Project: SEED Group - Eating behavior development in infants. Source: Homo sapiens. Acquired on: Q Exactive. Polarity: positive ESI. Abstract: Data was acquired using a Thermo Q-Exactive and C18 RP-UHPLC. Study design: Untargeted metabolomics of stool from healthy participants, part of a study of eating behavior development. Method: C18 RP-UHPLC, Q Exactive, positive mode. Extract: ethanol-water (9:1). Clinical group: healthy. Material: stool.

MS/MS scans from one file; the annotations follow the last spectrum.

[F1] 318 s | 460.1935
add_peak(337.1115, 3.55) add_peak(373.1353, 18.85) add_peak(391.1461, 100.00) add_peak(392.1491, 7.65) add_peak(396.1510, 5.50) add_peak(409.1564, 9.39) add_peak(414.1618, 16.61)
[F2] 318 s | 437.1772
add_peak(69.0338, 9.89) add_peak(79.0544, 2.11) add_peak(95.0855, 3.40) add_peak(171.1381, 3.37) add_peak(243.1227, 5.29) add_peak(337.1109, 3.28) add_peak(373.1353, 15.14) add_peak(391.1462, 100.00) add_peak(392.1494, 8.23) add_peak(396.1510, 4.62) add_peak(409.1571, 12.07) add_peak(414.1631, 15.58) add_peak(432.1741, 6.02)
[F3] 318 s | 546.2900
add_peak(79.0544, 8.98) [C6H7+] add_peak(81.0700, 9.06) [C6H9+] add_peak(93.0699, 11.57) [C7H9+] add_peak(95.0491, 36.06) [C6H7O+] add_peak(105.0699, 10.45) [C8H9+] add_peak(107.0855, 17.42) [C8H11+] add_peak(117.0698, 23.96) [C9H9+] add_peak(119.0854, 11.99) [C9H11+] add_peak(129.0698, 15.23) [C10H9+] add_peak(131.0855, 16.71) [C10H11+] add_peak(143.0856, 19.68) [C11H11+] add_peak(145.1012, 64.60) [C11H13+] add_peak(155.0854, 9.82) [C12H11+] add_peak(159.1168, 11.15) [C12H15+] add_peak(169.1011, 14.07) [C13H13+] add_peak(171.1168, 44.90) [C13H15+] add_peak(185.1325, 14.01) [C14H17+] add_peak(187.1481, 14.37) [C14H19+] add_peak(211.1481, 15.62) [C16H19+] add_peak(229.1587, 100.00) [C16H21O+] add_peak(289.1791, 18.60) [C18H25O3+] add_peak(349.2010, 9.02) [C20H29O5+]
[F4] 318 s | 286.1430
add_peak(69.0702, 3.83) [C5H9+] add_peak(84.0809, 3.36) [C5H10N+ tetrahydropyridinium (piperidine type)] add_peak(84.9598, 3.47) add_peak(86.0964, 3.15) [C5H12N+] add_peak(112.0756, 5.62) [C6H10NO+] add_peak(115.0543, 3.69) [C9H7+] add_peak(135.0440, 18.30) [C8H7O2+] add_peak(143.0491, 4.90) [C10H7O+] add_peak(171.0439, 5.21) [C11H7O2+] add_peak(173.0597, 4.61) [C11H9O2+] add_peak(201.0546, 100.00) [C12H9O3+ (C5H11N lost)] add_peak(202.0579, 5.40) add_peak(286.1432, 61.38) [C17H20NO3+ (precursor)]
[F5] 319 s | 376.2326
add_peak(57.0704, 3.30) add_peak(67.0546, 3.88) add_peak(71.0494, 5.10) [C4H7O+] add_peak(79.0544, 5.83) [C6H7+] add_peak(81.0700, 11.13) [C6H9+] add_peak(93.0699, 10.78) [C7H9+] add_peak(95.0491, 14.54) [C6H7O+] add_peak(95.0855, 12.13) [C7H11+] add_peak(105.0699, 10.84) [C8H9+] add_peak(107.0855, 5.79) [C8H11+] add_peak(109.0649, 3.88) add_peak(109.1012, 7.46) [C8H13+] add_peak(119.0856, 8.11) [C9H11+] add_peak(121.1012, 38.94) [C9H13+] add_peak(123.0804, 4.62) [C8H11O+] add_peak(133.1011, 7.09) add_peak(135.1168, 8.45) [C10H15+] add_peak(137.1325, 5.39) [C10H17+] add_peak(161.1325, 45.26) [C12H17+] add_peak(179.1431, 100.00) [C12H19O+] add_peak(180.1463, 6.67) add_peak(239.1642, 28.83) [C14H23O3+]
[F6] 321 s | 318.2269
add_peak(67.0546, 4.85) [C5H7+] add_peak(69.0701, 5.55) [C5H9+] add_peak(71.0494, 3.86) add_peak(81.0700, 22.95) [C6H9+] add_peak(83.0856, 7.62) [C6H11+] add_peak(85.0648, 5.10) [C5H9O+] add_peak(93.0698, 7.06) [C7H9+] add_peak(95.0855, 13.54) [C7H11+] add_peak(97.1011, 5.61) [C7H13+] add_peak(99.0804, 4.17) [C6H11O+] add_peak(107.0855, 15.50) [C8H11+] add_peak(109.1012, 11.07) [C8H13+] add_peak(121.1011, 11.88) [C9H13+] add_peak(123.1168, 10.95) [C9H15+] add_peak(125.0961, 73.10) [C8H13O+] add_peak(135.1167, 5.50) [C10H15+] add_peak(137.1325, 9.47) [C10H17+] add_peak(139.1116, 4.23) [C9H15O+] add_peak(163.1481, 58.11) [C12H19+] add_peak(181.1587, 100.00) [C12H21O+] add_peak(182.1621, 5.52) add_peak(241.1797, 44.75) [C14H25O3+ (C2H7NO2 lost)]
[F7] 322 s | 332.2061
add_peak(55.0547, 2.30) add_peak(57.0703, 3.82) add_peak(67.0545, 5.93) [C5H7+] add_peak(69.0701, 3.77) add_peak(71.0493, 2.09) add_peak(79.0544, 24.51) [C6H7+] add_peak(81.0700, 8.39) [C6H9+] add_peak(91.0541, 3.16) add_peak(93.0699, 58.25) [C7H9+] add_peak(95.0855, 6.35) [C7H11+] add_peak(97.0648, 2.12) add_peak(107.0855, 40.38) [C8H11+] add_peak(109.1012, 3.69) add_peak(135.1167, 100.00) [C10H15+] add_peak(136.1201, 5.06) add_peak(149.0597, 3.88) add_peak(153.1273, 19.78) [C10H17O+] add_peak(177.1275, 3.86) add_peak(195.1378, 12.62) [C12H19O2+] add_peak(213.1485, 3.23) add_peak(255.1590, 8.48) [C14H23O4+ (C2H7NO2 lost)] add_peak(272.2576, 2.44)
[F8] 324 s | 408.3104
add_peak(81.0700, 12.78) [C6H9+] add_peak(93.0699, 14.84) [C7H9+] add_peak(95.0855, 8.26) [C7H11+] add_peak(107.0855, 16.87) [C8H11+] add_peak(109.1011, 7.03) [C8H13+] add_peak(121.1011, 10.64) [C9H13+] add_peak(145.1012, 34.18) [C11H13+] add_peak(147.1168, 7.81) [C11H15+] add_peak(149.1325, 36.13) [C11H17+] add_peak(150.1359, 23.54) add_peak(199.1481, 7.43) [C15H19+] add_peak(213.1638, 7.65) [C16H21+] add_peak(215.1794, 9.97) [C16H23+] add_peak(309.2569, 100.00) [C23H33+ (CH9NO4 lost)] add_peak(310.2601, 8.82) add_peak(319.2417, 7.22) add_peak(337.2522, 25.17) [C24H33O+ (H9NO3 lost)] add_peak(349.1989, 7.57) add_peak(355.2632, 72.17) [C24H35O2+ (2 H2O + NH3 lost)] add_peak(356.2667, 7.14) add_peak(373.2738, 70.51) [C24H37O3+ (H2O + NH3 lost)] add_peak(391.2844, 17.60) [C24H39O4+ (NH3 lost)]
[F9] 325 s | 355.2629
add_peak(81.0700, 8.93) [C6H9+] add_peak(95.0855, 7.54) [C7H11+] add_peak(107.0855, 8.08) [C8H11+] add_peak(109.1012, 6.65) [C8H13+] add_peak(119.0856, 5.27) [C9H11+] add_peak(121.1012, 6.54) [C9H13+] add_peak(145.1012, 56.69) [C11H13+] add_peak(147.1169, 9.13) [C11H15+] add_peak(149.1325, 22.46) [C11H17+] add_peak(159.1170, 6.67) [C12H15+] add_peak(161.1328, 5.39) [C12H17+] add_peak(163.1481, 5.36) [C12H19+] add_peak(199.1480, 10.49) [C15H19+] add_peak(201.1636, 5.41) [C15H21+] add_peak(213.1639, 8.14) [C16H21+] add_peak(215.1793, 6.26) [C16H23+] add_peak(227.1789, 5.50) [C17H23+] add_peak(245.1533, 6.66) [C16H21O2+] add_peak(309.2570, 100.00) [C23H33+ (CH2O2 lost)] add_peak(310.2617, 11.12) add_peak(337.2525, 14.93) [C24H33O+ (H2O lost)] add_peak(355.2638, 69.19) [C24H35O2+ (precursor)]
[F10] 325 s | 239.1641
add_peak(57.0704, 6.59) [C4H9+] add_peak(67.0546, 6.24) [C5H7+] add_peak(69.0701, 9.27) [C5H9+] add_peak(71.0495, 6.68) [C4H7O+] add_peak(79.0543, 5.50) [C6H7+] add_peak(81.0700, 19.67) [C6H9+] add_peak(89.0597, 100.00) add_peak(93.0699, 11.29) [C7H9+] add_peak(95.0855, 18.04) [C7H11+] add_peak(105.0699, 36.65) [C8H9+] add_peak(107.0855, 11.47) [C8H11+] add_peak(109.1012, 7.57) [C8H13+] add_peak(119.0856, 8.25) [C9H11+] add_peak(121.1010, 9.33) [C9H13+] add_peak(123.0804, 18.02) [C8H11O+] add_peak(133.0859, 39.55) add_peak(135.1169, 5.91) [C10H15+] add_peak(137.0963, 6.91) [C9H13O+] add_peak(137.1324, 9.07) [C10H17+] add_peak(161.1326, 8.98) [C12H17+ (C2H6O3 lost)] add_peak(179.1431, 45.31) [C12H19O+ (C2H4O2 lost)] add_peak(239.1671, 8.75)
[F11] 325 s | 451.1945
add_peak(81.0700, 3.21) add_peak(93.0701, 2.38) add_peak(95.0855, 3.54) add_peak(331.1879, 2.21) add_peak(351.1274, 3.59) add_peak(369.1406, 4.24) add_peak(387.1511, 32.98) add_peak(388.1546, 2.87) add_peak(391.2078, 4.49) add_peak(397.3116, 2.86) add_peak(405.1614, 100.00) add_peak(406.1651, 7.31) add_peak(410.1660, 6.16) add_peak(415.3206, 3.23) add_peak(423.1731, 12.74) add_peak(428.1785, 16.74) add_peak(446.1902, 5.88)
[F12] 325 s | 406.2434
add_peak(67.0545, 7.92) [C5H7+] add_peak(69.0701, 3.53) add_peak(79.0544, 11.43) [C6H7+] add_peak(81.0700, 19.56) [C6H9+] add_peak(83.0856, 4.74) [C6H11+] add_peak(85.0648, 4.11) [C5H9O+] add_peak(93.0699, 34.08) [C7H9+] add_peak(95.0855, 6.41) [C7H11+] add_peak(107.0855, 34.99) [C8H11+] add_peak(121.1011, 19.34) [C9H13+] add_peak(147.1167, 4.88) [C11H15+] add_peak(149.1325, 100.00) [C11H17+] add_peak(150.1357, 5.28) add_peak(167.1431, 2.76) add_peak(209.1535, 10.81) [C13H21O2+] add_peak(227.1639, 2.05) add_peak(269.1743, 13.16) [C15H25O4+] add_peak(325.2522, 9.17) add_peak(329.1955, 5.38) [C17H29O6+ (C2H7NO2 lost)] add_peak(353.2475, 2.56) add_peak(371.2581, 12.29) add_peak(389.2684, 2.10)
[F13] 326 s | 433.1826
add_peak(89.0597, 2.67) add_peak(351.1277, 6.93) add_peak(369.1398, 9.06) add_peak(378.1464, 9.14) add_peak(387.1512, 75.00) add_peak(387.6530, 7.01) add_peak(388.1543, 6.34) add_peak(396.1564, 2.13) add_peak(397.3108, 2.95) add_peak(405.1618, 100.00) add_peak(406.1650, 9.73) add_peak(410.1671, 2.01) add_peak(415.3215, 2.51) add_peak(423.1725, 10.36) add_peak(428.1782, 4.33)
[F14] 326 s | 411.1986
add_peak(57.0704, 1.99) add_peak(67.0546, 7.10) [C5H7+] add_peak(69.0702, 3.31) [C5H9+] add_peak(79.0544, 10.43) [C6H7+] add_peak(81.0700, 15.93) [C6H9+] add_peak(83.0856, 4.21) [C6H11+] add_peak(85.0649, 3.43) [C5H9O+] add_peak(89.0597, 3.09) [C4H9O2+] add_peak(93.0699, 30.15) [C7H9+] add_peak(95.0855, 6.19) [C7H11+] add_peak(107.0855, 28.81) [C8H11+] add_peak(121.1012, 15.03) [C9H13+] add_peak(149.1325, 52.78) [C11H17+] add_peak(150.1358, 3.34) add_peak(167.1432, 2.55) add_peak(209.1534, 2.68) [C13H21O2+] add_peak(231.1356, 8.07) [C13H20NaO2+] add_peak(269.1742, 1.79) add_peak(291.1562, 23.73) [C15H24NaO4+] add_peak(351.1778, 65.92) [C17H28NaO6+ (C2H4O2 lost)] add_peak(352.1813, 6.59) add_peak(411.1983, 100.00) [C19H32NaO8+ (precursor)]
[F15] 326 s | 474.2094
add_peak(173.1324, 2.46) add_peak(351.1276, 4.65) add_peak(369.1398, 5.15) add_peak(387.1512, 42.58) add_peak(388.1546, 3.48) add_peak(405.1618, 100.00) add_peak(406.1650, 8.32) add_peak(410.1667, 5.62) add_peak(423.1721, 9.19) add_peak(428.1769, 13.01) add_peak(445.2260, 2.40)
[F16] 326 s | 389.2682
add_peak(105.0698, 5.61) [C8H9+] add_peak(107.0855, 6.08) [C8H11+] add_peak(119.0854, 6.02) [C9H11+] add_peak(133.1011, 6.22) add_peak(145.1011, 25.51) [C11H13+] add_peak(147.1167, 67.77) [C11H15+] add_peak(159.1168, 7.28) [C12H15+] add_peak(161.1324, 9.17) [C12H17+] add_peak(165.1273, 10.18) [C11H17O+] add_peak(197.1322, 5.47) [C15H17+] add_peak(199.1480, 9.99) [C15H19+] add_peak(211.1480, 8.48) [C16H19+] add_peak(213.1636, 10.28) [C16H21+] add_peak(229.1585, 4.55) [C16H21O+] add_peak(243.1376, 4.95) [C16H19O2+] add_peak(307.2411, 15.04) [C23H31+ (CH6O4 lost)] add_peak(325.2522, 100.00) [C23H33O+ (CH2O2 + H2O lost)] add_peak(326.2555, 11.13) add_peak(335.2364, 13.76) [C24H31O+ (3 H2O lost)] add_peak(353.2475, 26.32) [C24H33O2+ (2 H2O lost)] add_peak(371.2581, 49.71) [C24H35O3+ (H2O lost)] add_peak(372.2615, 6.35)
[F17] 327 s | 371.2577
add_peak(81.0699, 4.76) [C6H9+] add_peak(95.0854, 5.49) [C7H11+] add_peak(105.0698, 9.74) [C8H9+] add_peak(107.0854, 8.01) [C8H11+] add_peak(119.0854, 8.61) [C9H11+] add_peak(133.1010, 8.83) add_peak(145.1011, 37.70) [C11H13+] add_peak(147.1167, 100.00) [C11H15+] add_peak(157.1011, 4.99) [C12H13+] add_peak(159.1168, 9.99) [C12H15+] add_peak(161.1324, 11.86) [C12H17+] add_peak(165.1273, 10.80) [C11H17O+] add_peak(197.1322, 8.01) [C15H17+] add_peak(199.1479, 14.65) [C15H19+] add_peak(211.1480, 10.57) [C16H19+] add_peak(213.1636, 9.90) [C16H21+] add_peak(307.2411, 14.99) [C23H31+ (CH2O2 + H2O lost)] add_peak(325.2521, 76.42) [C23H33O+ (CH2O2 lost)] add_peak(326.2554, 7.36) add_peak(335.2364, 9.91) [C24H31O+ (2 H2O lost)] add_peak(353.2474, 16.15) [C24H33O2+ (H2O lost)] add_peak(371.2580, 23.72) [C24H35O3+ (precursor)]
[F18] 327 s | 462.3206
add_peak(74.0603, 100.00) add_peak(81.0701, 22.10) [C6H9+] add_peak(93.0699, 20.19) [C7H9+] add_peak(95.0855, 26.36) [C7H11+] add_peak(107.0855, 25.28) [C8H11+] add_peak(109.1012, 16.07) [C8H13+] add_peak(119.0856, 34.58) [C9H11+] add_peak(121.1010, 23.34) [C9H13+] add_peak(123.0804, 28.00) [C8H11O+] add_peak(133.0648, 15.26) [C9H9O+] add_peak(133.1012, 19.44) add_peak(145.1010, 23.68) [C11H13+] add_peak(147.1169, 27.42) [C11H15+] add_peak(149.0961, 17.28) [C10H13O+] add_peak(161.1325, 14.77) [C12H17+] add_peak(163.1484, 18.23) [C12H19+] add_peak(187.1484, 32.73) [C14H19+] add_peak(205.1588, 91.85) [C14H21O+] add_peak(265.1796, 86.34) [C16H25O3+] add_peak(325.2008, 35.22) [C18H29O5+] add_peak(371.2578, 17.29) [C24H35O3+ (C3H9NO2 lost)] add_peak(427.2841, 43.61) [C27H39O4+ (H2O + NH3 lost)]
[F19] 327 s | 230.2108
add_peak(57.0703, 29.54) [C4H9+] add_peak(58.0656, 7.16) [C3H8N+] add_peak(62.0604, 31.38) [C2H8NO+] add_peak(71.0858, 14.61) [C5H11+] add_peak(72.0446, 14.63) [C3H6NO+] add_peak(85.1012, 9.10) [C6H13+] add_peak(184.2059, 10.30) [C12H26N+ (CH2O2 lost)] add_peak(202.2164, 100.00) [C12H28NO+ (CO lost)] add_peak(203.2201, 5.24) add_peak(212.2010, 39.09) [C13H26NO+ (H2O lost)] add_peak(212.2363, 15.36) add_peak(230.2126, 72.34) [C13H28NO2+ (precursor)]
[F20] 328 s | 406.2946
add_peak(93.0698, 2.34) add_peak(107.0854, 3.69) add_peak(133.1010, 3.01) add_peak(145.1011, 10.96) [C11H13+] add_peak(147.1167, 30.37) [C11H15+] add_peak(149.1324, 4.63) [C11H17+] add_peak(159.1168, 2.98) add_peak(161.1324, 4.77) [C12H17+] add_peak(165.1273, 5.74) [C11H17O+] add_peak(199.1481, 4.36) [C15H19+] add_peak(211.1481, 3.68) add_peak(213.1637, 4.69) [C16H21+] add_peak(243.1373, 2.63) add_peak(307.2411, 9.34) [C23H31+ (CH9NO4 lost)] add_peak(325.2522, 71.24) [C23H33O+ (CH7NO3 lost)] add_peak(326.2556, 7.52) add_peak(335.2364, 8.84) [C24H31O+ (H9NO3 lost)] add_peak(353.2474, 21.04) [C24H33O2+ (2 H2O + NH3 lost)] add_peak(354.2512, 2.20) add_peak(371.2581, 100.00) [C24H35O3+ (H2O + NH3 lost)] add_peak(372.2615, 10.24) add_peak(389.2685, 14.61) [C24H37O4+ (NH3 lost)]

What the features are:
F1 (460.1935): No annotation.
F2 (437.1772): Not annotated.
F3 (546.2900): C26H44NO11+; most likely C26H40O11 as [M+NH4]+. No structure assigned.
F4 (286.1430): [M+H]+, C17H19NO3, O=C(C=CC=Cc1ccc2c(c1)OCO2)N1CCCCC1, Piperine [level 2]. Class: Alkaloids and derivatives.
F5 (376.2326): C18H34NO7+; most likely C18H30O7 as [M+NH4]+. No structure assigned. Estimated probability 0.97.
F6 (318.2269): C16H32NO5+; most likely C16H28O5 as [M+NH4]+. No structure assigned. Estimated probability 0.93.
F7 (332.2061): C16H30NO6+; most likely C16H26O6 as [M+NH4]+. No structure assigned. Estimated probability 0.96.
F8 (408.3104): Level 3: C24H38O4 | [M+NH4]+ | 12-Ketolithocholic acid or isomer | CC(CCC(=O)O)C1CCC2C3CCC4CC(O)CCC4(C)C3CC(=O)C12C. Belongs to Steroids and steroid derivatives.
F9 (355.2629): The ion is C24H35O2+. Class: Steroids and steroid derivatives.
F10 (239.1641): The ion is C14H23O3+.
F11 (451.1945): No confident match or formula.
F12 (406.2434): C19H36NO8+; most likely C19H32O8 as [M+NH4]+. No structure assigned. Class: Carboxylic acids and derivatives. Estimated probability 0.99.
F13 (433.1826): Unassigned.
F14 (411.1986): C19H32NaO8+; most likely C19H32O8 as [M+Na]+. No structure assigned. Class: Carboxylic acids and derivatives. Estimated probability 0.99.
F15 (474.2094): Not annotated.
F16 (389.2682): The ion is C24H37O4+. Class: Steroids and steroid derivatives. Estimated probability 1.00.
F17 (371.2577): The ion is C24H35O3+. Class: Steroids and steroid derivatives.
F18 (462.3206): The ion is C27H44NO5+. Estimated probability 0.94.
F19 (230.2108): C13H28NO2+; most likely C13H27NO2 as [M+H]+. No structure assigned.
F20 (406.2946): The ion is C24H40NO4+. Class: Steroids and steroid derivatives. Estimated probability 1.00.
